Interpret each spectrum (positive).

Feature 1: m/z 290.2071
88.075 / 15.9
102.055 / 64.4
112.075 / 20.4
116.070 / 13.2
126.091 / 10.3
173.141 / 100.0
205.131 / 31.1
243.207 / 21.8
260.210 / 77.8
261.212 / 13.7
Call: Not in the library, but it fragments like Fragin (CCCCCCCC(=O)NCC(C(C)C)[N+]([O-])=NO) offset by +15.9949 = +O. (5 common, 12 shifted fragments) That gives C13H27N3O4 ([M+H]+). Treat the relationship as a lead only. Retention 418 s.
Fragment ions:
- m/z 116.070 C5H10NO2+
- m/z 102.055 C4H8NO2+
- m/z 88.075 C4H10NO+

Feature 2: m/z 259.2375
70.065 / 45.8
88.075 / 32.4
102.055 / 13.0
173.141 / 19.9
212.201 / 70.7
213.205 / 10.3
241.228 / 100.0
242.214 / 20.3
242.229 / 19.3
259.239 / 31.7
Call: Likely formula C14H30N2O2 ([M+H]+, ion C14H31N2O2+). (p = 0.88). Retention 436 s.
Fragment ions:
- m/z 259.239 C14H31N2O2+ precursor
- m/z 241.228 C14H29N2O+
- m/z 212.201 C13H26NO+
- m/z 102.055 C4H8NO2+
- m/z 88.075 C4H10NO+
- m/z 70.065 C4H8N+

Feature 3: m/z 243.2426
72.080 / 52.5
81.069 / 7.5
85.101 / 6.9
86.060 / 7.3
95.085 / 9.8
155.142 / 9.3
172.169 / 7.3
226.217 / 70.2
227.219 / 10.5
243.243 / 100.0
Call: Likely formula C14H30N2O ([M+H]+, ion C14H31N2O+). (p = 0.99). Retention 455 s.
Ranked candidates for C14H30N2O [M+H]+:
- 12% N-(4-aminobutyl)decanamide, CCCCCCCCCC(=O)NCCCCN (in silico)
- 88% something else
Fragment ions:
- m/z 243.243 C14H31N2O+ precursor
- m/z 226.217 C14H28NO+
- m/z 172.169 C10H22NO+
- m/z 155.142 C10H19O+
- m/z 95.085 C7H11+
- m/z 86.060 C4H8NO+
- m/z 85.101 C6H13+
- m/z 81.069 C6H9+
- m/z 72.080 C4H10N+

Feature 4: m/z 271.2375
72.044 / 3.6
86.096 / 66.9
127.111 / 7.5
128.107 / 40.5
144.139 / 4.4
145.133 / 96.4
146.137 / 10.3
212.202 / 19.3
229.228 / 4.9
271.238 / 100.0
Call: Likely formula C15H30N2O2 ([M+H]+, ion C15H31N2O2+). (p = 0.99). Retention 459 s.
Ranked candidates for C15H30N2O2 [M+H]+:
- 22% CCCCCCCC(=O)NCCCCCNC(C)=O (in silico)
- 78% something else
Fragment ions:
- m/z 271.238 C15H31N2O2+ precursor
- m/z 229.228 C13H29N2O+
- m/z 145.133 C7H17N2O+
- m/z 144.139 C8H18NO+
- m/z 128.107 C7H14NO+
- m/z 127.111 C8H15O+
- m/z 86.096 C5H12N+

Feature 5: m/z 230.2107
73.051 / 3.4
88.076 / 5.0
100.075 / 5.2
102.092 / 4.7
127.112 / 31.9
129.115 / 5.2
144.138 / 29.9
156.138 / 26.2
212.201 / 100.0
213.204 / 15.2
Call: Likely formula C13H27NO2 ([M+H]+, ion C13H28NO2+). Likely class: Fatty Acyls. (p = 0.99). Retention 469 s.
Ranked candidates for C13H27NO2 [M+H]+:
- 14% N-(3-hydroxypentyl)octanamide, CCCCCCCC(=O)NCCC(O)CC
- 8% N-(4-hydroxypentyl)octanamide, CCCCCCCC(=O)NCCCC(C)O
- 5% N-(2-hydroxy-3-methylbutyl)octanamide, CCCCCCCC(=O)NCC(O)C(C)C
- 73% something else
Fragment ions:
- m/z 212.201 C13H26NO+
- m/z 156.138 C9H18NO+
- m/z 144.138 C8H18NO+
- m/z 127.112 C8H15O+
- m/z 102.092 C5H12NO+
- m/z 100.075 C5H10NO+
- m/z 88.076 C4H10NO+

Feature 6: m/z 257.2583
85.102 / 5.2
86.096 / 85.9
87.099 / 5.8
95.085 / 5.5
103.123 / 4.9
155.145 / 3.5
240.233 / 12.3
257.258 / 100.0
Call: [M+H]+ of C15H32N2O; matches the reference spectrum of C(C)CCCCCCCC(=O)NCCCCCN. Retention 471 s.
Fragment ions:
- m/z 257.258 C15H33N2O+ precursor
- m/z 240.233 C15H30NO+
- m/z 103.123 C5H15N2+
- m/z 95.085 C7H11+
- m/z 86.096 C5H12N+
- m/z 85.102 C6H13+

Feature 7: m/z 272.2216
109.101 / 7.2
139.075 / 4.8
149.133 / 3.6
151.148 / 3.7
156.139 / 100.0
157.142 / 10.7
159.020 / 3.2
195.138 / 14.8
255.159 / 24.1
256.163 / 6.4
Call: Composition C15H30NO3+; not identified further. (p = 0.99). Retention 500 s.
Fragment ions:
- m/z 195.138 C12H19O2+
- m/z 156.139 C9H18NO+
- m/z 139.075 C8H11O2+
- m/z 109.101 C8H13+

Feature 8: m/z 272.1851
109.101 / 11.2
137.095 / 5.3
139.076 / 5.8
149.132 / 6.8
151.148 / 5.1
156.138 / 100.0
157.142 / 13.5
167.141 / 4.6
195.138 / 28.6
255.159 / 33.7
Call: Composition C14H26NO4+; not identified further. (p = 1.00). Retention 502 s.
Fragment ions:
- m/z 255.159 C14H23O4+
- m/z 195.138 C12H19O2+
- m/z 156.138 C9H18NO+
- m/z 151.148 C11H19+
- m/z 149.132 C11H17+
- m/z 139.076 C8H11O2+
- m/z 137.095 C9H13O+
- m/z 109.101 C8H13+

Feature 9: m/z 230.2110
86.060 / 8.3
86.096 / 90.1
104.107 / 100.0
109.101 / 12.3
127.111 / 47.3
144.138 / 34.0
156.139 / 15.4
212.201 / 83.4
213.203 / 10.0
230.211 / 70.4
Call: Likely formula C13H27NO2 ([M+H]+, ion C13H28NO2+). (p = 0.99). Retention 509 s.
Ranked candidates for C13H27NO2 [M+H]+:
- 8% N-(4-hydroxypentyl)octanamide, CCCCCCCC(=O)NCCCC(C)O
- 4% N-(2-hydroxy-3-methylbutyl)octanamide, CCCCCCCC(=O)NCC(O)C(C)C
- 88% something else
Fragment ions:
- m/z 230.211 C13H28NO2+ precursor
- m/z 212.201 C13H26NO+
- m/z 156.139 C9H18NO+
- m/z 144.138 C8H18NO+
- m/z 127.111 C8H15O+
- m/z 109.101 C8H13+
- m/z 104.107 C5H14NO+
- m/z 86.096 C5H12N+
- m/z 86.060 C4H8NO+

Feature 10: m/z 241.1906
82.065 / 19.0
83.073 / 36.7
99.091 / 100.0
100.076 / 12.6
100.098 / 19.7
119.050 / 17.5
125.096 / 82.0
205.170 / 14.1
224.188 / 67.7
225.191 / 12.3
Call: Composition C13H25N2O2+; not identified further. (p = 0.97). Retention 520 s.
Fragment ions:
- m/z 205.170 C13H21N2+
- m/z 125.096 C8H13O+
- m/z 119.050 C8H7O+
- m/z 100.076 C5H10NO+
- m/z 99.091 C5H11N2+
- m/z 82.065 C5H8N+

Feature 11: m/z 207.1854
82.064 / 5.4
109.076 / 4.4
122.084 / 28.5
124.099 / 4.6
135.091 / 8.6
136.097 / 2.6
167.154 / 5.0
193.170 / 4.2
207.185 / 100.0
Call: Composition C13H23N2+; not identified further. (p = 0.99). Retention 527 s.
Fragment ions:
- m/z 207.185 C13H23N2+ precursor
- m/z 193.170 C12H21N2+
- m/z 167.154 C10H19N2+
- m/z 135.091 C8H11N2+
- m/z 122.084 C7H10N2+•
- m/z 109.076 C6H9N2+
- m/z 82.064 C5H8N+

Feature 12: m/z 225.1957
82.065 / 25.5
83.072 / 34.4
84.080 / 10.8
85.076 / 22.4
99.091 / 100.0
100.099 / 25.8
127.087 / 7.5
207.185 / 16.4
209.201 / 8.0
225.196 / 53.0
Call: Composition C13H25N2O+; not identified further. (p = 0.98). Retention 538 s.
Fragment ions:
- m/z 225.196 C13H25N2O+ precursor
- m/z 207.185 C13H23N2+
- m/z 127.087 C6H11N2O+
- m/z 99.091 C5H11N2+
- m/z 85.076 C4H9N2+
- m/z 84.080 C5H10N+
- m/z 82.065 C5H8N+

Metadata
Organism or sample type: Burkholderia cenocepacia
Mass spectrometer: impact II
Genotype: wild type
Method: positive mode, impact II
Extract: ethyl acetate
Medium: M9 minimal medium
Strain: K56-2
Dataset: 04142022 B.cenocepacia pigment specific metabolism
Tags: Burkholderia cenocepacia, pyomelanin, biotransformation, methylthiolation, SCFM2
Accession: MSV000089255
